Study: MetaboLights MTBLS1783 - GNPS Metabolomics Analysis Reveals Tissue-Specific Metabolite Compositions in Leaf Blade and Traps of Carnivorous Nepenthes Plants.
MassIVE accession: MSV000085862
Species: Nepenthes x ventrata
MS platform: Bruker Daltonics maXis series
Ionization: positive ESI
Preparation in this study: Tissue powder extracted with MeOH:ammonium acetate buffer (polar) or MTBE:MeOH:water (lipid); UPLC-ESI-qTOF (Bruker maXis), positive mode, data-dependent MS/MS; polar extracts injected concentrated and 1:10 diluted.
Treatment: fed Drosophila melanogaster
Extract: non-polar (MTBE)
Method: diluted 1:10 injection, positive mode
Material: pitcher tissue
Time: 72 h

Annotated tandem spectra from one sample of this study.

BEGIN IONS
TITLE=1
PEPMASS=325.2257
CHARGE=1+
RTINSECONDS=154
91.0538 100 C7H7+
86.0965 51 C5H12N+
233.1650 29 C14H21N2O+
325.2264 23 precursor
92.0563 17
86.1150 15
84.0793 13
56.0476 10
234.1679 10
219.1408 8
57.0322 8
293.0787 8
188.0720 7
118.0627 7
265.0817 7
131.0483 7 C9H7O+
140.0379 7
89.0589 6
267.1129 6
103.0943 5
281.0940 5
82.0664 5
295.1006 5
86.0309 5
122.0420 4
253.1283 4
END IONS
Composition C21H29N2O+; not identified further. Estimated probability 0.99.

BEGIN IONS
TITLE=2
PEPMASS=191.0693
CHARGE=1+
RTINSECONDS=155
191.0697 100 precursor
176.0473 77 C10H8O3+•
102.0463 60 C8H6+•
147.0431 39 C9H7O2+
115.0538 39 C9H7+
91.0545 29 C7H7+
173.0585 26 C11H9O2+
145.0644 26 C10H9O+
163.0766 15
121.0645 15 C8H9O+
77.0383 15 C6H5+
130.0410 14 C9H6O+•
135.0444 13 C8H7O2+
161.0584 11
129.0449 10
105.0442 10
90.0443 9
117.0705 9 C9H9+
101.0367 9
78.9834 9
116.0538 7
155.0607 7
122.0659 7
128.0596 7
79.0525 7
131.0518 7
65.0376 7 C5H5+
59.0497 7 C3H7O+
END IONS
Likely formula C11H10O3 ([M+H]+, ion C11H11O3+). Estimated probability 0.93.

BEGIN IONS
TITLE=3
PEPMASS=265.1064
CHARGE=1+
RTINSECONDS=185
177.0543 100 C10H9O3+
163.0380 30 C9H7O3+
137.0232 27 C7H5O3+
205.0500 14 C11H9O4+
178.0586 14
107.0491 10 C7H7O+
121.0295 9
223.0605 5 C11H11O5+
135.0434 5 C8H7O2+
END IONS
Likely formula C14H16O5 ([M+H]+, ion C14H17O5+). Estimated probability 0.97.

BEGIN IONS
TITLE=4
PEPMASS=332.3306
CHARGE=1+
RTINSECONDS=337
91.0531 100 C7H7+
332.3311 97 precursor
92.0568 15
58.0762 12
117.0687 11 C9H9+
45.0325 11
58.0651 11 C3H8N+
232.0905 11
91.0739 10
214.2515 10 C14H32N+
240.2663 9
274.2234 9
98.9854 8
101.0596 8
237.1322 8
149.0581 8
318.2332 7
120.0812 7 C8H10N+
91.0086 6
119.0842 5
END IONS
Composition C23H42N+; not identified further. Estimated probability 0.96.

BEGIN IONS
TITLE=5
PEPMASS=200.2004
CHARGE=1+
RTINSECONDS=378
200.1995 100 precursor
88.0757 68 C4H10NO+
57.0694 52 C4H9+
102.0903 34 C5H12NO+
116.1077 18 C6H14NO+
69.0711 15
71.0842 15
72.0441 14 C3H6NO+
130.1214 14
60.0438 11 C2H6NO+
62.9853 11
89.0777 9
95.1309 9
135.0803 8
121.0650 8
123.9584 8
82.0243 8
83.1031 8
55.0175 7 C3H3O+
99.0556 7
96.0870 7
145.0970 7
165.0893 6
55.0531 6
117.1110 6
139.1261 6
46.0029 6
164.9298 5
END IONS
Likely formula C12H25NO ([M+H]+, ion C12H26NO+). Estimated probability 0.97.
Structure candidates for C12H25NO [M+H]+, most likely first: Dodecanamide, CCCCCCCCCCCC(N)=O (0.46) | other (0.54)

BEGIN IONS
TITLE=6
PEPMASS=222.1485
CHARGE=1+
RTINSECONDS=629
91.0542 100 C7H7+
57.0733 11
145.0441 11
109.1014 11 C8H13+
129.1039 10
150.1135 10
149.0250 8
105.0323 7
85.0756 7
133.9722 7
69.0703 6 C5H9+
86.0946 6
194.9999 5
178.1229 4 C11H16NO+
END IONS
Composition C13H20NO2+; not identified further. Estimated probability 0.93.

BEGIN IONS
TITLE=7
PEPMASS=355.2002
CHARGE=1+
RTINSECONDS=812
86.0962 100 C5H12N+
91.0546 77 C7H7+
355.2026 26 precursor
99.0791 14
121.0646 14 C8H9O+
59.0609 14 C2H7N2+
247.1447 13 C14H19N2O2+
61.0207 11
84.0801 11 C5H10N+
55.0566 10
71.0478 10
167.1433 10 C11H19O+
112.0741 9
181.1177 9
141.0869 9
353.1885 9
85.1000 8
264.1383 8 C18H18NO+
295.1038 8
161.0830 8
170.1626 8
173.1069 8 C11H13N2+
293.2433 8
198.1190 7
199.1152 7
111.0439 7 C6H7O2+
216.9234 7
79.0542 7 C6H7+
END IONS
Composition C21H27N2O3+; not identified further. Estimated probability 0.91.

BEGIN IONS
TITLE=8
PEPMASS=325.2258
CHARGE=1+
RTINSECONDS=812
91.0533 100 C7H7+
86.0964 46 C5H12N+
98.9839 29
233.1678 13
151.1503 12
56.0511 11
133.0881 11
123.1158 10 C9H15+
124.1224 10
71.0846 10 C5H11+
249.2116 10
87.0431 9
96.0794 9
266.2176 9
233.0461 9
85.0771 8
152.0707 8
165.1691 8
265.1024 8
285.3036 8
74.0950 8
263.1539 8 C18H19N2+
207.0988 8
233.2037 8
266.1097 8
86.1194 7
234.1650 7
92.0556 6
END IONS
Composition C21H29N2O+; not identified further. Estimated probability 0.99.

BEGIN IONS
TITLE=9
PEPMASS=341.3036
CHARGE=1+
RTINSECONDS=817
341.3039 100 precursor
57.0700 84 C4H9+
71.0856 37 C5H11+
95.0858 23 C7H11+
81.0700 21 C6H9+
85.1012 21 C6H13+
83.0853 20 C6H11+
57.0336 16 C3H5O+
137.1323 14 C10H17+
69.8783 9
58.0728 8
85.0655 8 C5H9O+
87.9500 8
111.1162 8 C8H15+
119.0369 8
125.1319 8 C9H17+
233.1711 7
89.0598 7
109.1003 7 C8H13+
176.1211 7
67.0522 7
127.1508 7
73.0373 7
137.0570 6
82.0740 6
59.0598 6
87.0429 6 C4H7O2+
58.0360 6
END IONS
Composition C21H41O3+; not identified further. Estimated probability 1.00.

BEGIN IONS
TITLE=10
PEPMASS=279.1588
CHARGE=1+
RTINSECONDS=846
149.0231 100 C8H5O3+
57.0695 17 C4H9+
121.0288 14 C7H5O2+
167.0318 8
150.0264 5
END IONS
Likely formula C16H22O4 ([M+H]+, ion C16H23O4+). Estimated probability 0.96.

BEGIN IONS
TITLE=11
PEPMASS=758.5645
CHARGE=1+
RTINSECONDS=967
184.0732 100 C5H15NO4P+
758.5673 15 precursor
185.0749 12
46.0144 4
87.1005 4
END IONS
[M+H]+ of PC 34:2, C42H80NO8P (rule-based lipid annotation).

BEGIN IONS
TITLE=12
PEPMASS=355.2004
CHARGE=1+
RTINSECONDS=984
86.0964 100 C5H12N+
91.0540 71 C7H7+
355.2033 38 precursor
84.0821 22
129.0832 14
263.1369 14
153.0923 13
74.0963 12 C4H12N+
59.0597 11 C2H7N2+
319.1863 11
91.0743 11 C4H11O2+
87.1127 10
165.1654 10
82.9431 10
81.0702 10 C6H9+
193.1357 10
227.9519 10
92.0571 10
114.0913 9 C6H12NO+
170.0720 9
87.0950 8
173.1068 8 C11H13N2+
45.0336 8 C2H5O+
131.0851 8 C10H11+
158.0974 8
100.1106 8
266.2614 8
133.0832 7
END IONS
Composition C21H27N2O3+; not identified further. Estimated probability 0.96.

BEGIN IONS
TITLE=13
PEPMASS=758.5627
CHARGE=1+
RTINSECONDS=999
184.0730 100 C5H15NO4P+
758.5643 13 precursor
90.9755 13
162.9583 12
99.0021 11
123.1149 11
113.0759 9
132.0800 9 C9H10N+
323.1260 8
527.1974 8
566.7847 8
337.0079 7
599.5104 7
286.1466 6
429.1038 5
END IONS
Fragments are those of a phosphatidylcholine. Mass fits PC 34:2, C42H80NO8P, as [M+H]+.

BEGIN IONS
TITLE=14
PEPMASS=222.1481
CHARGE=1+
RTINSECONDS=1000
91.0540 100 C7H7+
129.1011 28
149.0236 13
130.0853 13 C6H12NO2+
179.9537 11
45.0373 10
123.0785 9
72.0425 9
177.0513 9
62.0244 9 CH4NO2+
159.1163 9 C12H15+
105.0450 8
78.9831 8
97.0679 8
160.1090 8
83.0779 7
163.1082 7
81.0717 6
207.1529 6
65.0401 5
92.0969 5
86.0595 5 C4H8NO+
222.1442 5
END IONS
Composition C13H20NO2+; not identified further. Estimated probability 0.95.

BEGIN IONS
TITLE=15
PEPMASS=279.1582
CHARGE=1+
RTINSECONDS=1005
149.0222 100 C8H5O3+
150.0283 16
57.0694 15 C4H9+
121.0370 13
95.0143 12
91.0534 11 C7H7+
56.9902 10
69.0686 10
151.0278 9
152.0242 9
73.0342 9
101.0970 8
111.0426 8
179.1442 8
186.0243 8
71.0909 7
113.0933 7
55.0541 7 C4H7+
219.1454 7
126.0968 7
159.0511 7
110.0832 7
279.1612 7 precursor
122.0727 5
91.0733 5
217.0862 5 C13H13O3+
END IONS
Likely formula C16H22O4 ([M+H]+, ion C16H23O4+). Estimated probability 0.92.
Structure candidates for C16H22O4 [M+H]+, most likely first: Dibutyl phthalate, CCCCOC(=O)c1ccccc1C(=O)OCCCC (0.07) | Diisobutyl phthalate, CC(C)COC(=O)c1ccccc1C(=O)OCC(C)C (0.05) | Butyl isobutyl phthalate, CCCCOC(=O)c1ccccc1C(=O)OCC(C)C (0.03) | other (0.85)

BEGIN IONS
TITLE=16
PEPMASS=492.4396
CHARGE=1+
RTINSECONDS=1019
107.0483 100 C7H7O+
149.0586 80 C9H9O2+
167.0714 35
163.1119 27 C11H15O+
57.0705 14 C4H9+
164.1136 7
150.0634 7
108.0529 6
169.1928 6
419.3475 5
167.0941 5
58.0747 5
121.0623 4
168.0733 4
237.1149 4
420.3577 4
105.8849 4
END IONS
Composition C31H58NO3+; not identified further. This ion alone may not settle the call. Estimated probability 0.98.

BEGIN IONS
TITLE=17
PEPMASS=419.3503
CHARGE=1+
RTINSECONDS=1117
107.0489 100 C7H7O+
149.0595 31 C9H9O2+
57.0702 10 C4H9+
71.0855 9 C5H11+
108.0526 8
85.1009 5 C6H13+
121.0638 4 C8H9O+
END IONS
Composition C27H47O3+; not identified further. Likely class: Fatty Acyls. Estimated probability 1.00.

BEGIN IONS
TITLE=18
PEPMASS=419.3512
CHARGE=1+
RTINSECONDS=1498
107.0491 100 C7H7O+
149.0238 21
158.9622 16
121.0661 12
81.0683 11
309.1246 11
82.9471 10
71.0860 9 C5H11+
167.0368 9
87.1085 8
80.9485 8
168.0399 8
91.0521 8
105.0438 8
130.0934 7
212.1258 7
59.0595 7
77.0398 7
219.1185 7
167.1529 6
216.9275 6
350.1634 6
197.2283 6
149.0621 6
71.0740 6
71.1012 6
108.0620 6
150.0604 6
END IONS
Composition C27H47O3+; not identified further. Estimated probability 0.92.
Structure candidates for C27H46O3 [M+H]+, most likely first: octadecyl 3-(4-hydroxyphenyl)propanoate, CCCCCCCCCCCCCCCCCCOC(=O)CCc1ccc(O)cc1 (0.06) | 21-(4-hydroxyphenyl)henicosanoic acid, O=C(O)CCCCCCCCCCCCCCCCCCCCc1ccc(O)cc1 (0.04) | other (0.90)

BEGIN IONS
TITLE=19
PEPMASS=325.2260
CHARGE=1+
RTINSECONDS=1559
91.0542 100 C7H7+
86.0960 78 C5H12N+
233.1652 31 C14H21N2O+
98.9833 27
325.2285 13 precursor
174.9920 12
234.1639 9
109.1013 8
123.1173 7
137.0973 7
59.0496 6
65.0378 6
95.0845 6
169.0853 6
84.0803 5 C5H10N+
154.0761 5
123.0809 5
149.0728 5
60.9566 5
92.0590 5
121.1051 5
45.0326 5
152.0759 5
45.0432 5
117.0592 4
113.0572 4
87.0996 4
END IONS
C21H29N2O, [M]+: Denatonium or an isomer (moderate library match). CC[N+](CC)(CC(=O)Nc1c(C)cccc1C)Cc1ccccc1
